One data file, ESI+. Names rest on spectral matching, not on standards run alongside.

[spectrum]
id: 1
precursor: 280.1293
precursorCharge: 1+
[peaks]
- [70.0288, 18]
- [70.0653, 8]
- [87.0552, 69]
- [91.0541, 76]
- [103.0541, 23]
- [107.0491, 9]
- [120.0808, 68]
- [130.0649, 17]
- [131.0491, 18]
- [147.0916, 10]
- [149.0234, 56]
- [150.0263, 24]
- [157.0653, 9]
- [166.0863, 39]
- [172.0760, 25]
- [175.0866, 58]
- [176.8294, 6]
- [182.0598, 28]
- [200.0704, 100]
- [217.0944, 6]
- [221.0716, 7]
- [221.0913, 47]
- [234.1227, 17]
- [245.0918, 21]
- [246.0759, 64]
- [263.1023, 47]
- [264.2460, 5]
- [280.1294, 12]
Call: Neutral formula C13H17N3O4 ([M+H]+); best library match asparaginyl-phenylalanine, SMILES C(C(N)=O)C(N)C(=O)NC(Cc1ccccc1)C(=O)O. Eluted at 2.7 min.
Peak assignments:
- 280.1294: C13H18N3O4+ precursor
- 263.1023: C13H15N2O4+ (loss of NH3)
- 245.0918: C13H13N2O3+ (loss of H2O + NH3)
- 234.1227: C12H16N3O2+ (loss of CH2O2)
- 221.0913: C11H13N2O3+ from *C(N)C(=O)NC(Cc1ccccc1)C(=O)O
- 200.0704: C12H10NO2+ (loss of CH8N2O2)
- 182.0598: C12H8NO+ (loss of CH10N2O3)
- 175.0866: C10H11N2O+ (loss of C3H7NO3)
- 172.0760: C11H10NO+ (loss of C2H8N2O3)
- 166.0863: C9H12NO2+ from *NC(Cc1ccccc1)C(=O)O
- 157.0653: C11H9O+ (loss of C2H9N3O3)
- 149.0234: C8H5O3+ (loss of C5H13N3O)
- 131.0491: C9H7O+ (loss of C4H11N3O3)
- 130.0649: C9H8N+ (loss of C4H10N2O4)
- 120.0808: C8H10N+ phenylalanine immonium
- 107.0491: C7H7O+ (loss of C6H11N3O3)
- 103.0541: C8H7+ (loss of C5H11N3O4)
- 91.0541: C7H7+ benzyl/tropylium
- 87.0552: C3H7N2O+ (loss of C10H11NO3)

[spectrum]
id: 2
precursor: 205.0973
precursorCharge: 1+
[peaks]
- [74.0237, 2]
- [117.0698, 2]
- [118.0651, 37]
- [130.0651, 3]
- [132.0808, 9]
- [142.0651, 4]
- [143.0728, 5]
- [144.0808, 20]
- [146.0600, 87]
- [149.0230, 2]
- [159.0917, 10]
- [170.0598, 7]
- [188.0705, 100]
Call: Neutral formula C11H12N2O2 ([M+H]+); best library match Tryptophan, SMILES NC(Cc1c[nH]c2ccccc12)C(=O)O. Eluted at 2.7 min.
Peak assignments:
- 188.0705: C11H10NO2+ (loss of NH3)
- 170.0598: C11H8NO+ (loss of H2O + NH3)
- 159.0917: C10H11N2+ tryptophan immonium
- 146.0600: C9H8NO+ (loss of C2H5NO)
- 144.0808: C10H10N+ (loss of CH3NO2)
- 142.0651: C10H8N+ (loss of CH5NO2)
- 132.0808: C9H10N+ from *Cc1c[nH]c2ccccc12
- 130.0651: C9H8N+ indolylmethyl (quinolinium)
- 118.0651: C8H8N+ from *c1c[nH]c2ccccc12
- 117.0698: C9H9+ (loss of C2H4N2O2)
- 74.0237: C2H4NO2+ (loss of C9H9N)

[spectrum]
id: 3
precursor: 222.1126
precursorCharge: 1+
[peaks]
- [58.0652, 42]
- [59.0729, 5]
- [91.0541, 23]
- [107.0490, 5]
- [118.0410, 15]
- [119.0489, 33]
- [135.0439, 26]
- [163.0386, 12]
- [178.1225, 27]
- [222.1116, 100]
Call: Composition C12H16NO3+; not identified further. Estimated probability 1.00. Eluted at 2.8 min.
Peak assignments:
- 222.1116: C12H16NO3+ precursor
- 178.1225: C11H16NO+ (loss of CO2)
- 163.0386: C9H7O3+ (loss of C3H9N)
- 135.0439: C8H7O2+ (loss of C4H9NO)
- 119.0489: C8H7O+ (loss of C4H9NO2)
- 118.0410: C8H6O+•
- 107.0490: C7H7O+ (loss of C5H9NO2)
- 91.0541: C7H7+ (loss of C5H9NO3)
- 58.0652: C3H8N+ (loss of C9H8O3)

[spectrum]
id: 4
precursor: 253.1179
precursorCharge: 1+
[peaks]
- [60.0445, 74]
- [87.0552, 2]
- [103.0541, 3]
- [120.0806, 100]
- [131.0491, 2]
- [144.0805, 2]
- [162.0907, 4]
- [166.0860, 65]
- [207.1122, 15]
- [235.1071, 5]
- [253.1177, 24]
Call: Tentative: Ser-phe (C12H16N2O4, [M+H]+), NC(CO)C(=O)NC(Cc1ccccc1)C(=O)O, or a close isomer. Eluted at 2.8 min.
Peak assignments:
- 253.1177: C12H17N2O4+ precursor
- 235.1071: C12H15N2O3+ (loss of H2O)
- 207.1122: C11H15N2O2+ (loss of CH2O2)
- 166.0860: C9H12NO2+ (loss of C3H5NO2)
- 162.0907: C10H12NO+ (loss of C2H5NO3)
- 144.0805: C10H10N+ (loss of C2H7NO4)
- 131.0491: C9H7O+ (loss of C3H10N2O3)
- 120.0806: C8H10N+ (loss of C4H7NO4)
- 87.0552: C3H7N2O+ (loss of C9H10O3)
- 60.0445: C2H6NO+ (loss of C10H11NO3)

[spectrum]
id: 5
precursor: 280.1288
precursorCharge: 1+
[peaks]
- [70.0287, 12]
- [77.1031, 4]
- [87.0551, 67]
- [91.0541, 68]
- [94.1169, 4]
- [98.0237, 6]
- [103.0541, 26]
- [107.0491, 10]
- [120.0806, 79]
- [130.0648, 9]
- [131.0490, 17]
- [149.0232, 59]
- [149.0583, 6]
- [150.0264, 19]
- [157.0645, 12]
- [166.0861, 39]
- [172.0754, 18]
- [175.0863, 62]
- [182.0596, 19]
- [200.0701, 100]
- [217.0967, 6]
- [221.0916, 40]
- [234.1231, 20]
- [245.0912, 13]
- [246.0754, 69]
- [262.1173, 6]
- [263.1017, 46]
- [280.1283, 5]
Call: Neutral formula C13H17N3O4 ([M+H]+); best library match asparaginyl-phenylalanine, SMILES NC(=O)CC(N)C(=O)NC(Cc1ccccc1)C(=O)O. Eluted at 2.8 min.
Peak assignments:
- 280.1283: C13H18N3O4+ precursor
- 263.1017: C13H15N2O4+ (loss of NH3)
- 262.1173: C13H16N3O3+ (loss of H2O)
- 245.0912: C13H13N2O3+ (loss of H2O + NH3)
- 234.1231: C12H16N3O2+ (loss of CH2O2)
- 221.0916: C11H13N2O3+ from *C(N)C(=O)NC(Cc1ccccc1)C(=O)O
- 217.0967: C12H13N2O2+ (loss of CH5NO2)
- 200.0701: C12H10NO2+ (loss of CH8N2O2)
- 182.0596: C12H8NO+ (loss of CH10N2O3)
- 175.0863: C10H11N2O+ (loss of C3H7NO3)
- 172.0754: C11H10NO+ (loss of C2H8N2O3)
- 166.0861: C9H12NO2+ from *NC(Cc1ccccc1)C(=O)O
- 157.0645: C11H9O+ (loss of C2H9N3O3)
- 149.0232: C8H5O3+ (loss of C5H13N3O)
- 131.0490: C9H7O+ (loss of C4H11N3O3)
- 130.0648: C9H8N+ (loss of C4H10N2O4)
- 120.0806: C8H10N+ phenylalanine immonium
- 107.0491: C7H7O+ (loss of C6H11N3O3)
- 103.0541: C8H7+ (loss of C5H11N3O4)
- 98.0237: C4H4NO2+ (loss of C9H14N2O2)
- 91.0541: C7H7+ benzyl/tropylium
- 87.0551: C3H7N2O+ (loss of C10H11NO3)

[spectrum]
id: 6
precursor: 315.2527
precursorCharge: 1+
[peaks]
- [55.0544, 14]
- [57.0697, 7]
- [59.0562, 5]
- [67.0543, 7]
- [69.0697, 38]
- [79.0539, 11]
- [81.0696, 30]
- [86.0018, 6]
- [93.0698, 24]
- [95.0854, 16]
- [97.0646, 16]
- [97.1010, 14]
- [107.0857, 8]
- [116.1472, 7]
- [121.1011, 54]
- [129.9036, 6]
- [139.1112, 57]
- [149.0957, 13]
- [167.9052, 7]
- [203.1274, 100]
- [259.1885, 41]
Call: Dibutyl sebacate, C18H34O4, [M+H]+, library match (level 2). SMILES CCCCOC(=O)CCCCCCCCC(=O)OCCCC. Eluted at 2.8 min.
Peak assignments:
- 259.1885: C14H27O4+ from *OC(=O)CCCCCCCCC(=O)OCCCC
- 203.1274: C10H19O4+ (loss of C8H16)
- 149.0957: C10H13O+ (loss of C8H22O3)
- 139.1112: C9H15O+ (loss of C9H20O3)
- 121.1011: C9H13+ (loss of C9H22O4)
- 107.0857: C8H11+
- 97.1010: C7H13+
- 97.0646: C6H9O+
- 95.0854: C7H11+
- 93.0698: C7H9+
- 81.0696: C6H9+
- 79.0539: C6H7+
- 69.0697: C5H9+
- 67.0543: C5H7+
- 57.0697: C4H9+ from *CCCC
- 55.0544: C4H7+

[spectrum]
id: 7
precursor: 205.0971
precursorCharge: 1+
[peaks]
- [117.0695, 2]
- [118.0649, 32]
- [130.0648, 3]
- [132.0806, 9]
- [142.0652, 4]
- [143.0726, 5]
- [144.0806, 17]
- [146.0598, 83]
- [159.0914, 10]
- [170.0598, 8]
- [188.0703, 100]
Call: C11H12N2O2, seen as [M+H]+. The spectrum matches Tryptophan, NC(Cc1c[nH]c2ccccc12)C(=O)O (MSI level 2). No standard was run, so an isomer is possible. Eluted at 2.8 min.
Peak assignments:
- 188.0703: C11H10NO2+ (loss of NH3)
- 170.0598: C11H8NO+ (loss of H2O + NH3)
- 159.0914: C10H11N2+ tryptophan immonium
- 146.0598: C9H8NO+ (loss of C2H5NO)
- 144.0806: C10H10N+ (loss of CH3NO2)
- 142.0652: C10H8N+ (loss of CH5NO2)
- 132.0806: C9H10N+ from *Cc1c[nH]c2ccccc12
- 130.0648: C9H8N+ indolylmethyl (quinolinium)
- 118.0649: C8H8N+ from *c1c[nH]c2ccccc12
- 117.0695: C9H9+ (loss of C2H4N2O2)

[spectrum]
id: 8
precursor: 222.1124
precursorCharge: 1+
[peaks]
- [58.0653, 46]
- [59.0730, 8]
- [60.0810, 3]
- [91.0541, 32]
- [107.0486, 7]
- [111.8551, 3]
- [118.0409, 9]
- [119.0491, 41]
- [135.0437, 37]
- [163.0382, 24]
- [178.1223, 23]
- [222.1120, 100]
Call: Composition C12H16NO3+; not identified further. Estimated probability 1.00. Eluted at 2.8 min.
Peak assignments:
- 222.1120: C12H16NO3+ precursor
- 178.1223: C11H16NO+ (loss of CO2)
- 163.0382: C9H7O3+ (loss of C3H9N)
- 135.0437: C8H7O2+ (loss of C4H9NO)
- 119.0491: C8H7O+ (loss of C4H9NO2)
- 118.0409: C8H6O+•
- 107.0486: C7H7O+ (loss of C5H9NO2)
- 91.0541: C7H7+ (loss of C5H9NO3)
- 60.0810: C3H10N+ (loss of C9H6O3)
- 58.0653: C3H8N+ (loss of C9H8O3)

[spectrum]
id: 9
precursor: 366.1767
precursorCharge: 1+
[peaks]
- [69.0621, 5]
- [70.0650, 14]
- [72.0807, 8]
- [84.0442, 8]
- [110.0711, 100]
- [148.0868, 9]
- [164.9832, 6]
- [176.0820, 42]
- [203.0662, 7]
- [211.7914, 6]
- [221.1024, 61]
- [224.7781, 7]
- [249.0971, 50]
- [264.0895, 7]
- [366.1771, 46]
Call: Composition C16H24N5O5+; not identified further. Estimated probability 1.00. Eluted at 2.8 min.
Peak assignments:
- 366.1771: C16H24N5O5+ precursor
- 249.0971: C11H13N4O3+ (loss of C5H11NO2)
- 221.1024: C10H13N4O2+ (loss of C6H11NO3)
- 203.0662: C7H11N2O5+ (loss of C9H13N3)
- 176.0820: C9H10N3O+ (loss of C7H14N2O4)
- 148.0868: C8H10N3+
- 110.0711: C5H8N3+
- 84.0442: C4H6NO+
- 72.0807: C4H10N+
- 70.0650: C4H8N+

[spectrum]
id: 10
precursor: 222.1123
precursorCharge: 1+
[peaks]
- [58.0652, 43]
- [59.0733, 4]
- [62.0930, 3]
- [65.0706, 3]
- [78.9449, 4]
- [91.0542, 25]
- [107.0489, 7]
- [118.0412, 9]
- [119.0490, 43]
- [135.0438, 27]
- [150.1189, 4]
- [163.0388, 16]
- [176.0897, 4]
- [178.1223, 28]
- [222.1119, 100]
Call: Composition C12H16NO3+; not identified further. Estimated probability 1.00. Eluted at 2.9 min.
Peak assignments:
- 222.1119: C12H16NO3+ precursor
- 178.1223: C11H16NO+ (loss of CO2)
- 163.0388: C9H7O3+ (loss of C3H9N)
- 135.0438: C8H7O2+ (loss of C4H9NO)
- 119.0490: C8H7O+ (loss of C4H9NO2)
- 118.0412: C8H6O+•
- 107.0489: C7H7O+ (loss of C5H9NO2)
- 91.0542: C7H7+ (loss of C5H9NO3)
- 58.0652: C3H8N+ (loss of C9H8O3)

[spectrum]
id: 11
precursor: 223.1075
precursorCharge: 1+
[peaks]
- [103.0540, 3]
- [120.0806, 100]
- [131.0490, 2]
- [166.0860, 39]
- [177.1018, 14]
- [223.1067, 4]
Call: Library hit: Glycyl-L-phenylalanine; C11H14N2O3; [M+H]+; NCC(=O)NC(Cc1ccccc1)C(=O)O. No standard was run, so an isomer is possible. Eluted at 2.9 min.
Peak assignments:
- 223.1067: C11H15N2O3+ precursor
- 177.1018: C10H13N2O+ (loss of CH2O2)
- 166.0860: C9H12NO2+ from *NC(Cc1ccccc1)C(=O)O
- 131.0490: C9H7O+ (loss of C2H8N2O2)
- 120.0806: C8H10N+ phenylalanine immonium
- 103.0540: C8H7+ (loss of C3H8N2O3)

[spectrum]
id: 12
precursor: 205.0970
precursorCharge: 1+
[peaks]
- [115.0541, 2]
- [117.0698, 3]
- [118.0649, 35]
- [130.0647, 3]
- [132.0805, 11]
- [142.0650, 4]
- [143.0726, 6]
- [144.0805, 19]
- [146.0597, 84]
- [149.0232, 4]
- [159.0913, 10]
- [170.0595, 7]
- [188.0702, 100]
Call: Level 2: Tryptophan | C11H12N2O2 | [M+H]+ | NC(Cc1c[nH]c2ccccc12)C(=O)O. Eluted at 2.9 min.
Peak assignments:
- 188.0702: C11H10NO2+ (loss of NH3)
- 170.0595: C11H8NO+ (loss of H2O + NH3)
- 159.0913: C10H11N2+ tryptophan immonium
- 146.0597: C9H8NO+ (loss of C2H5NO)
- 144.0805: C10H10N+ (loss of CH3NO2)
- 142.0650: C10H8N+ (loss of CH5NO2)
- 132.0805: C9H10N+ from *Cc1c[nH]c2ccccc12
- 130.0647: C9H8N+ indolylmethyl (quinolinium)
- 118.0649: C8H8N+ from *c1c[nH]c2ccccc12
- 117.0698: C9H9+ (loss of C2H4N2O2)
- 115.0541: C9H7+ (loss of C2H6N2O2)

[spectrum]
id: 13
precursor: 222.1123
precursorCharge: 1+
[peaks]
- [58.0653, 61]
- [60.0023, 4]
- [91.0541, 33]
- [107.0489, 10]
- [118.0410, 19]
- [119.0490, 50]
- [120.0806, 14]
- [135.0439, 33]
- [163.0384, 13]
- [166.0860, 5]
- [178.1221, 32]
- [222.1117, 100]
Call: Composition C12H16NO3+; not identified further. Estimated probability 1.00. Eluted at 2.9 min.
Peak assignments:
- 222.1117: C12H16NO3+ precursor
- 178.1221: C11H16NO+ (loss of CO2)
- 166.0860: C9H12NO2+ (loss of C3H4O)
- 163.0384: C9H7O3+ (loss of C3H9N)
- 135.0439: C8H7O2+ (loss of C4H9NO)
- 120.0806: C8H10N+ (loss of C4H6O3)
- 119.0490: C8H7O+ (loss of C4H9NO2)
- 118.0410: C8H6O+•
- 107.0489: C7H7O+ (loss of C5H9NO2)
- 91.0541: C7H7+ (loss of C5H9NO3)
- 58.0653: C3H8N+ (loss of C9H8O3)

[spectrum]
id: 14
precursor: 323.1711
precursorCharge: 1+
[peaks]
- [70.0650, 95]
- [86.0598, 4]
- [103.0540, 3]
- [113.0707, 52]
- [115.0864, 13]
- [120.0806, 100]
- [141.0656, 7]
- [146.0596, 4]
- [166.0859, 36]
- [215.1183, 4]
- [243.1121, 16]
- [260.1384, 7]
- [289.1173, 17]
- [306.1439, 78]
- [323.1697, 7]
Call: Likely formula C15H22N4O4 ([M+H]+, ion C15H23N4O4+). Estimated probability 0.98. Eluted at 3.0 min.
Possible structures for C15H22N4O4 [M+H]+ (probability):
- NC(=O)NCCCC(N)C(=O)NC(Cc1ccccc1)C(=O)O (in silico), p=0.21
- none of these, p=0.79
Peak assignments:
- 323.1697: C15H23N4O4+ precursor
- 306.1439: C15H20N3O4+ (loss of NH3)
- 260.1384: C14H18N3O2+ (loss of CH5NO2)
- 243.1121: C14H15N2O2+ (loss of CH8N2O2)
- 215.1183: C13H15N2O+ (loss of C2H8N2O3)
- 166.0859: C9H12NO2+ (loss of C6H11N3O2)
- 146.0596: C9H8NO+ (loss of C6H15N3O3)
- 141.0656: C6H9N2O2+ (loss of C9H14N2O2)
- 120.0806: C8H10N+
- 115.0864: C5H11N2O+
- 113.0707: C5H9N2O+
- 70.0650: C4H8N+

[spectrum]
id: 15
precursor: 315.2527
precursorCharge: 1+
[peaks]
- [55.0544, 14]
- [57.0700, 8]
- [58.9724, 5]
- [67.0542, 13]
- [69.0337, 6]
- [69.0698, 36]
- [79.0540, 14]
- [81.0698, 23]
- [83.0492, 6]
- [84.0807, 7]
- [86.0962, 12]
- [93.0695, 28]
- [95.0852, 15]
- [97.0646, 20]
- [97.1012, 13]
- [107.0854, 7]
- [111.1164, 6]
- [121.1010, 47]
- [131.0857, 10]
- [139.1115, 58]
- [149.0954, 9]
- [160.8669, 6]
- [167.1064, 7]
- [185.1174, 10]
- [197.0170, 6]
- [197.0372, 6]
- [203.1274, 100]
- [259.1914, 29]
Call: [M+H]+, C18H34O4, CCCCOC(=O)CCCCCCCCC(=O)OCCCC, Dibutyl sebacate [level 2] A positional isomer or stereoisomer could give the same spectrum. Eluted at 3.0 min.
Peak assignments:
- 203.1274: C10H19O4+ (loss of C8H16)
- 185.1174: C10H17O3+ (loss of C8H18O)
- 167.1064: C10H15O2+ (loss of C8H20O2)
- 149.0954: C10H13O+ (loss of C8H22O3)
- 139.1115: C9H15O+ (loss of C9H20O3)
- 131.0857: C10H11+ (loss of C8H24O4)
- 121.1010: C9H13+ (loss of C9H22O4)
- 111.1164: C8H15+
- 107.0854: C8H11+
- 97.1012: C7H13+
- 97.0646: C6H9O+
- 95.0852: C7H11+
- 93.0695: C7H9+
- 83.0492: C5H7O+
- 81.0698: C6H9+
- 79.0540: C6H7+
- 69.0698: C5H9+
- 67.0542: C5H7+
- 57.0700: C4H9+ from *CCCC
- 55.0544: C4H7+

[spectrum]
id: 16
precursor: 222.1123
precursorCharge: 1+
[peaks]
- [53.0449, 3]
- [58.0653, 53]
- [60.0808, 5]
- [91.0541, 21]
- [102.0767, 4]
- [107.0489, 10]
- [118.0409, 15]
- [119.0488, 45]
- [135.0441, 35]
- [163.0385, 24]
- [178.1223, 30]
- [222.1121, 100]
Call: Composition C12H16NO3+; not identified further. Estimated probability 1.00. Eluted at 3.0 min.
Peak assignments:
- 222.1121: C12H16NO3+ precursor
- 178.1223: C11H16NO+ (loss of CO2)
- 163.0385: C9H7O3+ (loss of C3H9N)
- 135.0441: C8H7O2+ (loss of C4H9NO)
- 119.0488: C8H7O+ (loss of C4H9NO2)
- 118.0409: C8H6O+•
- 107.0489: C7H7O+ (loss of C5H9NO2)
- 91.0541: C7H7+ (loss of C5H9NO3)
- 60.0808: C3H10N+ (loss of C9H6O3)
- 58.0653: C3H8N+ (loss of C9H8O3)

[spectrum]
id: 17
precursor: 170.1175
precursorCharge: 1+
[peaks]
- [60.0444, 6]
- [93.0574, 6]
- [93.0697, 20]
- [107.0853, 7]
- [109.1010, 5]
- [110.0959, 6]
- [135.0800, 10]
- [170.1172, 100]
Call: Likely formula C9H15NO2 ([M+H]+, ion C9H16NO2+). Estimated probability 0.90. Eluted at 3.0 min.
Possible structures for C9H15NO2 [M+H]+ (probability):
- 3-amino-3-cyclohex-3-en-1-ylpropanoic acid, NC(CC(=O)O)C1CC=CCC1, p=0.09
- 3-amino-3-cyclohex-2-en-1-ylpropanoic acid, NC(CC(=O)O)C1C=CCCC1, p=0.04
- none of these, p=0.87
Peak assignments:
- 170.1172: C9H16NO2+ precursor
- 135.0800: C9H11O+ (loss of H2O + NH3)
- 110.0959: C7H12N+ (loss of C2H4O2)
- 109.1010: C8H13+ (loss of CH3NO2)
- 107.0853: C8H11+ (loss of CH5NO2)
- 93.0697: C7H9+ (loss of C2H7NO2)
- 93.0574: C6H7N+•
- 60.0444: C2H6NO+ (loss of C7H10O)

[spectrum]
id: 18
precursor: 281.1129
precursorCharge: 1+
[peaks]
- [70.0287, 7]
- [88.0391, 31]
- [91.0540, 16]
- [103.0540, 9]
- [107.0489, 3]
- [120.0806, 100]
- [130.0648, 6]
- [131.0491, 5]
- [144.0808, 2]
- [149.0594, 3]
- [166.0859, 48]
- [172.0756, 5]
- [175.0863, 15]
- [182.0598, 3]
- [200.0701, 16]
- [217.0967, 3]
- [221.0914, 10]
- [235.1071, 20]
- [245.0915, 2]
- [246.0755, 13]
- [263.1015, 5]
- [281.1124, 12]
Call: [M+H]+ of Asp-Phe (C13H16N2O5); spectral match. NC(CC(=O)O)C(O)=NC(Cc1ccccc1)C(=O)O No standard was run, so an isomer is possible. Eluted at 3.0 min.
Peak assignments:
- 281.1124: C13H17N2O5+ precursor
- 263.1015: C13H15N2O4+ (loss of H2O)
- 246.0755: C13H12NO4+ (loss of H2O + NH3)
- 245.0915: C13H13N2O3+ (loss of 2 H2O)
- 235.1071: C12H15N2O3+ (loss of CH2O2)
- 221.0914: C11H13N2O3+ from *C(N)C(O)=NC(Cc1ccccc1)C(=O)O
- 217.0967: C12H13N2O2+ (loss of CH2O2 + H2O)
- 200.0701: C12H10NO2+ (loss of CH7NO3)
- 182.0598: C12H8NO+ (loss of CH9NO4)
- 175.0863: C10H11N2O+ (loss of C3H6O4)
- 172.0756: C11H10NO+ (loss of C2H7NO4)
- 166.0859: C9H12NO2+ (loss of C4H5NO3)
- 149.0594: C9H9O2+ from *C(Cc1ccccc1)C(=O)O
- 144.0808: C10H10N+ (loss of C3H7NO5)
- 131.0491: C9H7O+ (loss of C4H10N2O4)
- 130.0648: C9H8N+ (loss of C4H9NO5)
- 120.0806: C8H10N+ phenylalanine immonium
- 107.0489: C7H7O+ (loss of C6H10N2O4)
- 103.0540: C8H7+ (loss of C5H10N2O5)
- 91.0540: C7H7+ benzyl/tropylium
- 88.0391: C3H6NO2+ (loss of C10H11NO3)
- 70.0287: C3H4NO+

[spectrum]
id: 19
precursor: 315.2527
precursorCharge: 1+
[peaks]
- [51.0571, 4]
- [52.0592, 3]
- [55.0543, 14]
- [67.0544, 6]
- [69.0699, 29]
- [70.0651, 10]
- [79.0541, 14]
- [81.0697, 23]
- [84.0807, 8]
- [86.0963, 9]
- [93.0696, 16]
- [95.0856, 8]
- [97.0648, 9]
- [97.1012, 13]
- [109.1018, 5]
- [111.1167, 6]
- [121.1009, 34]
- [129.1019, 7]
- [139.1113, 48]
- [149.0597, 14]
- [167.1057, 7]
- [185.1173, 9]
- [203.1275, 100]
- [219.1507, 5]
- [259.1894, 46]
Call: Putatively Dibutyl sebacate (C18H34O4, [M+H]+): C(C)CCOC(=O)CCCCCCCCC(=O)OCCCC. Eluted at 3.1 min.
Peak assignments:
- 259.1894: C14H27O4+ from *OC(=O)CCCCCCCCC(=O)OCCCC
- 203.1275: C10H19O4+ (loss of C8H16)
- 185.1173: C10H17O3+ (loss of C8H18O)
- 167.1057: C10H15O2+ (loss of C8H20O2)
- 139.1113: C9H15O+ (loss of C9H20O3)
- 121.1009: C9H13+ (loss of C9H22O4)
- 111.1167: C8H15+
- 97.1012: C7H13+
- 97.0648: C6H9O+
- 95.0856: C7H11+
- 93.0696: C7H9+
- 81.0697: C6H9+
- 79.0541: C6H7+
- 69.0699: C5H9+
- 67.0544: C5H7+
- 55.0543: C4H7+

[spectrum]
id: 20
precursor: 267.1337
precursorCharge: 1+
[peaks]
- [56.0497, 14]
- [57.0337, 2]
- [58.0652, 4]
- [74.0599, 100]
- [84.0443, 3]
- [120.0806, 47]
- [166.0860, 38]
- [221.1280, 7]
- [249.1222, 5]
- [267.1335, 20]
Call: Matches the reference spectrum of H-Thr-Phe-OH. Formula C13H18N2O4, ion [M+H]+, structure CC(O)C(N)C(=O)NC(Cc1ccccc1)C(=O)O. No standard was run, so an isomer is possible. Eluted at 3.1 min.
Peak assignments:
- 267.1335: C13H19N2O4+ precursor
- 249.1222: C13H17N2O3+ (loss of H2O)
- 221.1280: C12H17N2O2+ (loss of CH2O2)
- 166.0860: C9H12NO2+ from *NC(Cc1ccccc1)C(=O)O
- 120.0806: C8H10N+ phenylalanine immonium
- 84.0443: C4H6NO+ (loss of C9H13NO3)
- 74.0599: C3H8NO+ (loss of C10H11NO3)
- 58.0652: C3H8N+
- 57.0337: C3H5O+
- 56.0497: C3H6N+

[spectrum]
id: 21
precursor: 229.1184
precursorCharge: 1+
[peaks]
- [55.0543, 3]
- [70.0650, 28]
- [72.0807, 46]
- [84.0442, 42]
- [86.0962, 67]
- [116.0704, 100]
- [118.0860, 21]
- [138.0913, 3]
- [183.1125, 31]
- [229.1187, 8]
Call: Likely formula C10H16N2O4 ([M+H]+, ion C10H17N2O4+). Estimated probability 0.90. Eluted at 3.2 min.
Possible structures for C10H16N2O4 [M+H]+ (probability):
- Pyroglutamylvaline, CC(C)C(NC(=O)C1CCC(=O)N1)C(=O)O, p=0.24
- Hydroxyprolyl-Proline, O=C(O)C1CCCN1C(=O)C1CC(O)CN1, p=0.03
- CC(C)C(N)C(=O)N1C(=O)CCC1C(=O)O, p=0.03
- none of these, p=0.70
Peak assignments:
- 229.1187: C10H17N2O4+ precursor
- 183.1125: C9H15N2O2+ (loss of CH2O2)
- 118.0860: C5H12NO2+ (loss of C5H5NO2)
- 116.0704: C5H10NO2+ (loss of C5H7NO2)
- 86.0962: C5H12N+ (loss of C5H5NO4)
- 84.0442: C4H6NO+ (loss of C6H11NO3)
- 72.0807: C4H10N+ (loss of C6H7NO4)
- 70.0650: C4H8N+ (loss of C6H9NO4)

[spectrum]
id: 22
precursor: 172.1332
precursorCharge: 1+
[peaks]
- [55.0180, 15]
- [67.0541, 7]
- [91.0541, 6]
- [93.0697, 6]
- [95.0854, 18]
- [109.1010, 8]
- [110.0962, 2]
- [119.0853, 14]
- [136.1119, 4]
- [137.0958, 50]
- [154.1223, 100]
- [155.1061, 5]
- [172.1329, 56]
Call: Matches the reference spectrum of gabapentin. Formula C9H17NO2, ion [M+H]+, structure C(C(=O)O)C1(CN)CCCCC1. Eluted at 3.3 min.
Peak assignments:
- 172.1329: C9H18NO2+ precursor
- 155.1061: C9H15O2+ (loss of NH3)
- 154.1223: C9H16NO+ (loss of H2O)
- 137.0958: C9H13O+ (loss of H2O + NH3)
- 136.1119: C9H14N+ (loss of 2 H2O)
- 119.0853: C9H11+ (loss of 2 H2O + NH3)
- 110.0962: C7H12N+ (loss of C2H6O2)
- 109.1010: C8H13+ (loss of CH5NO2)
- 95.0854: C7H11+ (loss of C2H7NO2)
- 93.0697: C7H9+ (loss of C2H9NO2)
- 91.0541: C7H7+ (loss of C2H11NO2)
- 67.0541: C5H7+ (loss of C4H11NO2)
- 55.0180: C3H3O+ (loss of C6H15NO)

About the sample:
Species: Homo sapiens
MS platform: Q Exactive
This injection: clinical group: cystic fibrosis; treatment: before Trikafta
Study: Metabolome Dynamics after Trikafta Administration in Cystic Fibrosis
